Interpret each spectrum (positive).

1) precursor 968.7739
91.0546 35 C7H7+
93.0702 23 C7H9+
95.0859 34 C7H11+
105.0703 20 C8H9+
107.0860 16 C8H11+
109.1016 20 C8H13+
117.0704 24 C9H9+
119.0860 24 C9H11+
121.1017 13 C9H13+
123.1173 14 C9H15+
129.0703 14 C10H9+
131.0861 30 C10H11+
133.1018 19 C10H13+
145.1020 19 C11H13+
147.1175 12 C11H15+
159.1175 16 C12H15+
171.1174 12 C13H15+
184.0741 49
201.1649 13 C15H21+
313.2756 16 C19H37O3+
623.5060 100 C41H67O4+
695.5073 14 C47H67O4+
Annotation: [M+NH4]+ of TG 60:12, C63H98O6 (rule-based lipid annotation). Observed at 1601 s.

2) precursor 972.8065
91.0545 48 C7H7+
93.0702 52 C7H9+
95.0859 66 C7H11+
105.0703 40 C8H9+
107.0859 40 C8H11+
109.1016 43 C8H13+
117.0704 34 C9H9+
119.0860 47 C9H11+
121.1017 58 C9H13+
131.0861 52 C10H11+
133.1017 41 C10H13+
135.1174 41 C10H15+
145.1019 32 C11H13+
159.1174 26 C12H15+
201.1648 26 C15H21+
203.1803 31 C15H23+
339.2913 32 C21H39O3+
625.5213 29 C41H69O4+
627.5370 100 C41H71O4+
649.5218 31 C43H69O4+
651.5374 30 C43H71O4+
673.5215 35 C45H69O4+
Annotation: [M+NH4]+ of TG 60:10, C63H102O6 (rule-based lipid annotation). Observed at 1628 s.

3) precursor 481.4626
95.0858 60 C7H11+
97.1015 34 C7H13+
99.1171 15 C7H15+
101.0598 4 C5H9O2+
109.1016 60 C8H13+
111.1172 17 C8H15+
113.1326 7 C8H17+
123.1174 27 C9H15+
125.1327 6 C9H17+
127.1483 5 C9H19+
137.1331 20 C10H17+
151.1491 16 C11H19+
165.1641 5 C12H21+
179.1795 8 C13H23+
193.1700 6
239.2379 17 C16H31O+
257.2487 7 C16H33O2+
267.2694 12 C18H35O+
297.2804 16 C19H37O2+
325.3117 13 C21H41O2+
369.0907 4
481.4638 100 precursor
Annotation: Formula C31H60O3 ([M+H]+), rings plus double bonds: 2. No structure assigned. Observed at 1683 s.

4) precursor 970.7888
269.1734 2
293.2014 3
311.2581 5 C19H35O3+
313.2533 6 C22H33O+
339.3566 9
623.5169 16 C37H69NO6+•
625.5278 100
627.5623 5
649.5390 27 C47H69O+
671.4740 7
697.5445 14 C44H73O6+
935.9131 2
951.9950 8
953.1668 20
953.8731 33
Annotation: Ion formula C63H104NO6+; adduct and structure open. (p = 0.95). Observed at 1613 s.

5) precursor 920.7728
293.2507 3
311.2330 7
339.2798 3
573.5829 2
575.5251 100 C34H71O6+
599.5150 5
601.5302 12
621.5785 15
623.6257 3
649.5209 14 C43H69O4+
885.7917 3
901.9822 3
903.1187 10
903.8082 30
Annotation: Best ion formula, uncertain: C59H102NO6+. Observed at 1616 s.

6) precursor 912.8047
269.2044 4
287.1747 9
313.3079 4
327.2666 2
565.5461 19
589.5023 5
591.5367 100 C38H71O4+
593.6508 3
599.4951 3
603.5970 3
611.5231 11
613.4885 13
625.5304 23
627.5692 8
639.5590 15 C39H75O6+
653.5551 3
877.8353 5
893.9948 8
895.1049 21
895.8353 58
Annotation: Ion formula C58H106NO6+; adduct and structure open. Class: Glycerolipids. (p = 0.97). Observed at 1675 s.

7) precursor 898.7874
201.1906 2
267.1736 7
285.1379 10 C17H19NO3+•
313.2591 8
341.2991 5
551.5051 50 C35H67O4+
577.5860 17
578.9764 8
579.5981 100
597.4826 27
599.5411 8 C40H71O3+
625.4971 28
627.6512 3
863.9039 3
880.0287 11
881.0483 28
881.8096 45
Annotation: Ion formula C57H104NO6+; adduct and structure open. (p = 0.97). Observed at 1671 s.

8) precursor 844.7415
95.0859 39 C7H11+
97.1015 15 C7H13+
109.1016 28 C8H13+
111.1172 11 C8H15+
121.1017 23 C9H13+
123.1175 22 C9H15+
135.1176 19 C10H15+
137.1330 14 C10H17+
149.1333 14 C11H17+
184.0742 15
219.2120 10 C16H27+
237.2225 19 C16H29O+
311.2596 13 C19H35O3+
521.4578 35 C33H61O4+
545.4575 34 C35H61O4+
547.4737 69 C35H63O4+
549.4901 27 C35H65O4+
571.4752 11 C37H63O4+
573.4897 100 C37H65O4+
575.5050 13 C37H67O4+
599.5057 31 C39H67O4+
627.5407 10
Annotation: Level 3: TG 50:4 | C53H94O6 | [M+NH4]+. Observed at 1615 s.

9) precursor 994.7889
91.0546 36 C7H7+
93.0702 36 C7H9+
95.0859 43 C7H11+
97.1016 18 C7H13+
105.0703 28 C8H9+
107.0860 26 C8H11+
109.1016 27 C8H13+
117.0704 26 C9H9+
119.0861 32 C9H11+
121.1018 33 C9H13+
131.0862 36 C10H11+
133.1017 25 C10H13+
135.1175 25 C10H15+
145.1018 20 C11H13+
157.1019 16 C12H13+
159.1177 17 C12H15+
184.0742 59
265.2540 20 C18H33O+
339.2910 19 C21H39O3+
649.5219 100 C43H69O4+
695.5059 16 C47H67O4+
976.9689 16
Annotation: [M+NH4]+ of TG 62:13, C65H100O6 (rule-based lipid annotation). Only the total of carbons and double bonds is known. Observed at 1602 s.

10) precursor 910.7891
95.0839 42
109.0995 31
119.0837 24
121.0994 31
123.1149 18
131.0837 25
133.0994 21
135.1149 28
145.0993 17
201.1647 23 C15H21+
203.1803 22 C15H23+
251.2381 18 C17H31O+
265.2538 17 C18H33O+
313.2505 22
325.2751 20 C20H37O3+
339.2915 25 C21H39O3+
563.5058 100 C36H67O4+
589.5212 56 C38H69O4+
611.5063 42 C40H67O4+
625.5215 43 C41H69O4+
637.5209 38 C42H69O4+
651.5365 25 C43H71O4+
Annotation: Level 3: TG 55:6 | C58H100O6 | [M+NH4]+. Observed at 1646 s.

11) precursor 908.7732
91.0546 9 C7H7+
93.0703 9 C7H9+
95.0859 24 C7H11+
97.1016 8 C7H13+
105.0703 7 C8H9+
109.1017 17 C8H13+
119.0861 8 C9H11+
121.1018 15 C9H13+
123.1175 9 C9H15+
131.0861 11 C10H11+
133.1019 8 C10H13+
135.1175 11 C10H15+
145.1019 7 C11H13+
149.1332 7 C11H17+
251.2382 8 C17H31O+
293.2281 7 C22H29+
311.2375 7 C22H31O+
563.5061 100 C36H67O4+
609.4903 10 C40H65O4+
623.5059 14 C41H67O4+
635.5066 15 C42H67O4+
649.5219 11 C43H69O4+
Annotation: triacylglycerol; TG 55:7; C58H98O6; [M+NH4]+. Sum composition; the individual chains are not resolved. Observed at 1634 s.

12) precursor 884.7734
91.0545 18 C7H7+
95.0858 42 C7H11+
97.1014 15 C7H13+
105.0702 18 C8H9+
107.0860 15 C8H11+
109.1016 30 C8H13+
119.0861 25 C9H11+
121.1017 24 C9H13+
123.1172 18 C9H15+
131.0860 20 C10H11+
133.1017 23 C10H13+
135.1174 18 C10H15+
203.1803 39 C15H23+
269.2276 19 C20H29+
287.2384 13 C20H31O+
299.2598 14 C18H35O3+
313.2779 21 C22H35N+•
325.2755 15 C20H37O3+
537.4901 30 C34H65O4+
563.5054 100 C36H67O4+
611.5070 27 C40H67O4+
625.5214 22 C41H69O4+
Annotation: Ion formula C56H102NO6+; adduct and structure open. (p = 1.00). Observed at 1647 s.

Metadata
Organism: Homo sapiens
MS platform: LTQ Orbitrap Velos
Treatment: SARS-CoV-2 infection (USA-WA1/2020)
Material: cells
Time: 24 h
Strain: HEK293T-ACE2
Study: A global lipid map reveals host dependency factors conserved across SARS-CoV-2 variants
